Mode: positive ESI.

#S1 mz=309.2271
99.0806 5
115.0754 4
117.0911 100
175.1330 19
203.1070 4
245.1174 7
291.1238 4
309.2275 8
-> Ion C15H33O6+, likely [M+H]+ of C15H32O6; structure open. Class: Organooxygen compounds. Estimated probability 0.95. RT = 328 s.
Peaks: 309.2275 = C15H33O6+ (precursor); 175.1330 = C9H19O3+; 117.0911 = C6H13O2+; 115.0754 = C6H11O2+; 99.0806 = C6H11O+
Possible structures for C15H32O6 [M+H]+ (probability): PPG (5), CC(O)COC(C)COC(C)COC(C)COC(C)CO 0.19; OCCCOCCCOCCCOCCCOCCCO 0.10; CC(O)COCC(C)OC(C)COCC(C)OC(C)CO 0.08; CC(O)COC(C)COCC(C)OCC(C)OCC(C)O 0.05; CC(O)COCC(C)OCC(C)OCC(C)OCC(C)O (in silico) 0.03; something else 0.55

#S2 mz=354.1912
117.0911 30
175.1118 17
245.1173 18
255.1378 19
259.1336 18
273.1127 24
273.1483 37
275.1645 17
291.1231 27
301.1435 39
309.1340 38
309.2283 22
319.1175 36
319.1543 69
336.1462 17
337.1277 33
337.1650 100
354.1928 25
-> Ion formula C18H28NO6+; adduct and structure open. Estimated probability 1.00. RT = 327 s.
Peaks: 354.1928 = C18H28NO6+ (precursor); 337.1650 = C18H25O6+ loss of NH3; 319.1543 = C18H23O5+ loss of H2O + NH3; 309.1340 = C16H21O6+ loss of C2H7N; 301.1435 = C18H21O4+ loss of 2 H2O + NH3; 291.1231 = C16H19O5+ loss of C2H9NO; 275.1645 = C17H23O3+ loss of CH5NO3; 273.1483 = C17H21O3+ loss of CH7NO3; 273.1127 = C16H17O4+ loss of C2H11NO2; 259.1336 = C16H19O3+ loss of C2H9NO3; 255.1378 = C17H19O2+ loss of CH9NO4; 245.1173 = C15H17O3+; 175.1118 = C12H15O+; 117.0911 = C6H13O2+

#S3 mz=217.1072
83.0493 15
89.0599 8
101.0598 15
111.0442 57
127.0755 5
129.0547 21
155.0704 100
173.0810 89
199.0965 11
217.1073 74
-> Ion formula C10H17O5+; adduct and structure open. Estimated probability 0.99. RT = 323 s.
Peaks: 217.1073 = C10H17O5+ (precursor); 199.0965 = C10H15O4+ loss of H2O; 173.0810 = C8H13O4+ loss of C2H4O; 155.0704 = C8H11O3+ loss of C2H6O2; 129.0547 = C6H9O3+ loss of C4H8O2; 127.0755 = C7H11O2+ loss of C3H6O3; 111.0442 = C6H7O2+; 101.0598 = C5H9O2+; 89.0599 = C4H9O2+; 83.0493 = C5H7O+

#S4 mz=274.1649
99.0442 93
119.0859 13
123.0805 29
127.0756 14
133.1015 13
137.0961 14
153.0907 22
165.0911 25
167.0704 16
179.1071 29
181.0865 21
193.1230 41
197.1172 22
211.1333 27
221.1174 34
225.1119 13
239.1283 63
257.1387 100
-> Ion C13H24NO5+, likely [M+NH4]+ of C13H20O5; structure open. Estimated probability 0.99. RT = 324 s.
Peaks: 257.1387 = C13H21O5+ loss of NH3; 239.1283 = C13H19O4+ loss of H2O + NH3; 225.1119 = C12H17O4+ loss of CH7NO; 221.1174 = C13H17O3+ loss of 2 H2O + NH3; 211.1333 = C12H19O3+ loss of CH5NO2; 197.1172 = C11H17O3+ loss of C2H7NO2; 193.1230 = C12H17O2+ loss of CH7NO3; 181.0865 = C10H13O3+ loss of C3H11NO2; 179.1071 = C11H15O2+ loss of C2H9NO3; 165.0911 = C10H13O2+; 153.0907 = C9H13O2+; 137.0961 = C9H13O+; 133.1015 = C10H13+; 127.0756 = C7H11O2+; 123.0805 = C8H11O+; 119.0859 = C9H11+; 99.0442 = C5H7O2+

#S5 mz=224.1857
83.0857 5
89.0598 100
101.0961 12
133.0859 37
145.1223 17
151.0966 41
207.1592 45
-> C10H22O4, seen as [M+NH4]+; assigned to Triethylene glycol monobutyl ether, CCCCOCCOCCOCCO. Class: Organooxygen compounds. Estimated probability 0.96. RT = 324 s.
Peaks: 207.1592 = C10H23O4+ loss of NH3; 151.0966 = C6H15O4+ loss of C4H11N; 145.1223 = C8H17O2+ loss of C2H9NO2; 101.0961 = C6H13O+; 89.0598 = C4H9O2+; 83.0857 = C6H11+
Possible structures for C10H22O4 [M+NH4]+ (probability): Triethylene glycol monobutyl ether, CCCCOCCOCCOCCO 0.96; something else 0.04

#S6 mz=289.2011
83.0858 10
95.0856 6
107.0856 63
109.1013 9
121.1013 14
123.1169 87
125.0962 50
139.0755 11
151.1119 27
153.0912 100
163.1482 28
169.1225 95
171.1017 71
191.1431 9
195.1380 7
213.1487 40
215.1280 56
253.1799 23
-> Ion C15H29O5+, likely [M+H]+ of C15H28O5; structure open. Estimated probability 0.91. RT = 329 s.
Peaks: 253.1799 = C15H25O3+ loss of 2 H2O; 215.1280 = C11H19O4+ loss of C4H10O; 213.1487 = C12H21O3+ loss of C3H8O2; 195.1380 = C12H19O2+ loss of C3H10O3; 191.1431 = C13H19O+ loss of C2H10O4; 171.1017 = C9H15O3+; 169.1225 = C10H17O2+; 163.1482 = C12H19+; 153.0912 = C9H13O2+; 151.1119 = C10H15O+; 139.0755 = C8H11O2+; 125.0962 = C8H13O+; 123.1169 = C9H15+; 121.1013 = C9H13+; 109.1013 = C8H13+; 107.0856 = C8H11+; 95.0856 = C7H11+; 83.0858 = C6H11+

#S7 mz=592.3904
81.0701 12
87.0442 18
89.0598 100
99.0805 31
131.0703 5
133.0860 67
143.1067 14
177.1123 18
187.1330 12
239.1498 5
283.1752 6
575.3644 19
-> Ion C26H58NO13+, likely [M+NH4]+ of C26H54O13; structure open. Class: Organooxygen compounds. Estimated probability 0.99. RT = 326 s.
Peaks: 575.3644 = C26H55O13+ loss of NH3; 283.1752 = C12H27O7+; 239.1498 = C10H23O6+; 187.1330 = C10H19O3+; 177.1123 = C8H17O4+; 143.1067 = C8H15O2+; 133.0860 = C6H13O3+; 131.0703 = C6H11O3+; 99.0805 = C6H11O+; 89.0598 = C4H9O2+; 87.0442 = C4H7O2+; 81.0701 = C6H9+

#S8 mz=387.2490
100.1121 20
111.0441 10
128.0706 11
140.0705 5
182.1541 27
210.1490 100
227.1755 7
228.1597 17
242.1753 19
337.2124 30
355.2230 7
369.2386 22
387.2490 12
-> Ion C19H35N2O6+, likely [M+H]+ of C19H34N2O6; structure open. Estimated probability 1.00. RT = 326 s.
Peaks: 387.2490 = C19H35N2O6+ (precursor); 369.2386 = C19H33N2O5+ loss of H2O; 355.2230 = C18H31N2O5+ loss of CH4O; 337.2124 = C18H29N2O4+ loss of CH6O2; 242.1753 = C13H24NO3+; 228.1597 = C12H22NO3+; 227.1755 = C12H23N2O2+; 210.1490 = C12H20NO2+; 182.1541 = C11H20NO+; 140.0705 = C7H10NO2+; 128.0706 = C6H10NO2+; 111.0441 = C6H7O2+; 100.1121 = C6H14N+

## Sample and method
Source given for the study: environmental samples
Mass spectrometer: Q Exactive
Run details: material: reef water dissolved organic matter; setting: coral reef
Project: Moorea2021 Diel PearlJam Recharge
Repository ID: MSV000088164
